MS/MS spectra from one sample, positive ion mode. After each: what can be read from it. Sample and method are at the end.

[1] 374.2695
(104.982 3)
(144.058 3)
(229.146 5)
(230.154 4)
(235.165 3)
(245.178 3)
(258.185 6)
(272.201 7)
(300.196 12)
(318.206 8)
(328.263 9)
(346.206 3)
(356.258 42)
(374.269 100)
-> Ion C23H36NO3+, likely [M+H]+ of C23H35NO3; structure open. Eluted at 15.4 min.
Fragment ions: 374.269 C23H36NO3+ (precursor); 356.258 C23H34NO2+ (H2O lost); 328.263 C22H34NO+ (CH2O2 lost); 318.206 C19H28NO3+ (C4H8 lost); 300.196 C19H26NO2+ (C4H10O lost); 272.201 C18H26NO+; 258.185 C17H24NO+; 230.154 C15H20NO+; 229.146 C15H19NO+•

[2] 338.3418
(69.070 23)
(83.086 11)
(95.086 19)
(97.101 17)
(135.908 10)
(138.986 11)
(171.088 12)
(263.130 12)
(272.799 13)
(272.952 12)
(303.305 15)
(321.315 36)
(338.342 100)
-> The ion is C22H44NO+. Eluted at 15.9 min.
Fragment ions: 338.342 C22H44NO+ (precursor); 321.315 C22H41O+ (NH3 lost); 303.305 C22H39+ (H2O + NH3 lost); 97.101 C7H13+; 95.086 C7H11+; 83.086 C6H11+; 69.070 C5H9+

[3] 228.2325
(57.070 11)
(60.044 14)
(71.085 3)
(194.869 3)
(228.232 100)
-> Ion C14H30NO+, likely [M+H]+ of C14H29NO; structure open. Eluted at 15.3 min.
Fragment ions: 228.232 C14H30NO+ (precursor); 71.085 C5H11+; 60.044 C2H6NO+; 57.070 C4H9+
Ranked candidates for C14H29NO [M+H]+: Tetradecanamide, CCCCCCCCCCCCCC(N)=O (0.36); not listed (0.64)

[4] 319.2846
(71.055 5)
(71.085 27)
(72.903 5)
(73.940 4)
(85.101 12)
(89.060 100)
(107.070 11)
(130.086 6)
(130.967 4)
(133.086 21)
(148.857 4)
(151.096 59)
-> Triethylene Glycol Monododecyl Ether, C18H38O4, [M+H]+, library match (level 2). SMILES CCCCCCCCCCCCOCCOCCOCCO Chain, branch and double-bond positions are not determined. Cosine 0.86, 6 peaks. Eluted at 15.4 min.
Fragment ions: 151.096 C6H15O4+; 107.070 C4H11O3+; 85.101 C6H13+; 71.085 C5H11+

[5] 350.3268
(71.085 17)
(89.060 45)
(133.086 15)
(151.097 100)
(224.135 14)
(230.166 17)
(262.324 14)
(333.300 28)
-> Ion C19H44NO4+, likely [M+NH4]+ of C19H40O4; structure open. Likely class: Organooxygen compounds. Eluted at 15.5 min.
Fragment ions: 333.300 C19H41O4+ (NH3 lost); 151.097 C6H15O4+; 71.085 C5H11+
Ranked candidates for C19H40O4 [M+NH4]+: 2-[2-(2-tridecoxyethoxy)ethoxy]ethanol, CCCCCCCCCCCCCOCCOCCOCCO (0.50); not listed (0.50)

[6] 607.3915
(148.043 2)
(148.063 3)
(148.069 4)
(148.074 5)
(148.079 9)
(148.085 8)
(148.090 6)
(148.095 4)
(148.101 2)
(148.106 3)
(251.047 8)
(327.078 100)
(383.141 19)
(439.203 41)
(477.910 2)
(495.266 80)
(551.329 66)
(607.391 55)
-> Ion C38H56O4P+, likely [M+H]+ of C38H55O4P; structure open. Likely class: Organic phosphoric acids and derivatives. Eluted at 16.8 min.
Fragment ions: 607.391 C38H56O4P+ (precursor); 551.329 C34H48O4P+ (C4H8 lost); 495.266 C30H40O4P+; 439.203 C26H32O4P+; 383.141 C22H24O4P+; 327.078 C18H16O4P+; 251.047 C12H12O4P+
Ranked candidates for C38H55O4P [M+H]+: CC(C)(C)c1ccc(OP(=O)(Oc2ccc(C(C)(C)C)cc2C(C)(C)C)Oc2ccc(C(C)(C)C)cc2C(C)(C)C)cc1 (in silico) (0.15); (2-tert-butylphenyl) bis(2,4-ditert-butylphenyl) phosphate, CC(C)(C)c1ccc(OP(=O)(Oc2ccccc2C(C)(C)C)Oc2ccc(C(C)(C)C)cc2C(C)(C)C)c(C(C)(C)C)c1 (0.14); not listed (0.71)

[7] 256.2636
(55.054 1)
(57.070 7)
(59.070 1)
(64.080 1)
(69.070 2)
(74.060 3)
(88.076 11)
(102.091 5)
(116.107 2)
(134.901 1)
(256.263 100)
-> C16H33NO, [M+H]+: Palmitamide or an isomer (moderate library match). C(CCCCC)CCCCCCCCCC(N)=O Lipid shorthand: FA 16:0 amide. Chain, branch and double-bond positions are not determined. Belongs to Fatty Acyls. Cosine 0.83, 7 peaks. Eluted at 15.5 min.
Fragment ions: 256.263 C16H34NO+ (precursor); 116.107 C6H14NO+; 102.091 C5H12NO+; 88.076 C4H10NO+; 74.060 C3H8NO+; 69.070 C5H9+; 57.070 C4H9+; 55.054 C4H7+

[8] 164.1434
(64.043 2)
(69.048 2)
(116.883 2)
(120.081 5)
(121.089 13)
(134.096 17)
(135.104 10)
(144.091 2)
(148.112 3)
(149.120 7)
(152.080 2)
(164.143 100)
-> Ion C11H18N+, likely [M+H]+ of C11H17N; structure open. Likely class: Pyridines and derivatives. Eluted at 15.9 min.
Fragment ions: 164.143 C11H18N+ (precursor); 149.120 C10H15N+•; 148.112 C10H14N+ (CH4 lost); 135.104 C9H13N+•; 134.096 C9H12N+ (C2H6 lost); 121.089 C8H11N+•; 120.081 C8H10N+ (C3H8 lost)

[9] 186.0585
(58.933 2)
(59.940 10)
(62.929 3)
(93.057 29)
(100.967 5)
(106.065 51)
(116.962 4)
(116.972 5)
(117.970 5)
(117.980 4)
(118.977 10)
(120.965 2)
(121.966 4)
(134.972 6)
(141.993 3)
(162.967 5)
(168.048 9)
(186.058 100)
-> Ion C8H12NO2S+, likely [M+H]+ of C8H11NO2S; structure open. Likely class: Pyridines and derivatives. Eluted at 19.2 min.
Fragment ions: 186.058 C8H12NO2S+ (precursor); 168.048 C8H10NOS+ (H2O lost); 106.065 C7H8N+ (CH4O2S lost); 93.057 C6H7N+•
Ranked candidates for C8H11NO2S [M+H]+: 3-(2-methylsulfonylethyl)pyridine, CS(=O)(=O)CCc1cccnc1 (0.10); not listed (0.90)

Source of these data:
Organism or sample type: Escherichia coli
Acquired on: Orbitrap Fusion Lumos
Preparation in this study: Culture extracted with methanol-water (4:1); reverse phase C18 LC-MS/MS, positive electrospray, Orbitrap Fusion Lumos.
Extract: methanol-water (4:1)
Bile acid set: conjugated (TG)
Strain: BL21(DE3)
Material: bacterial culture
Treatment: taurocholic acid and glycocholic acid
Method: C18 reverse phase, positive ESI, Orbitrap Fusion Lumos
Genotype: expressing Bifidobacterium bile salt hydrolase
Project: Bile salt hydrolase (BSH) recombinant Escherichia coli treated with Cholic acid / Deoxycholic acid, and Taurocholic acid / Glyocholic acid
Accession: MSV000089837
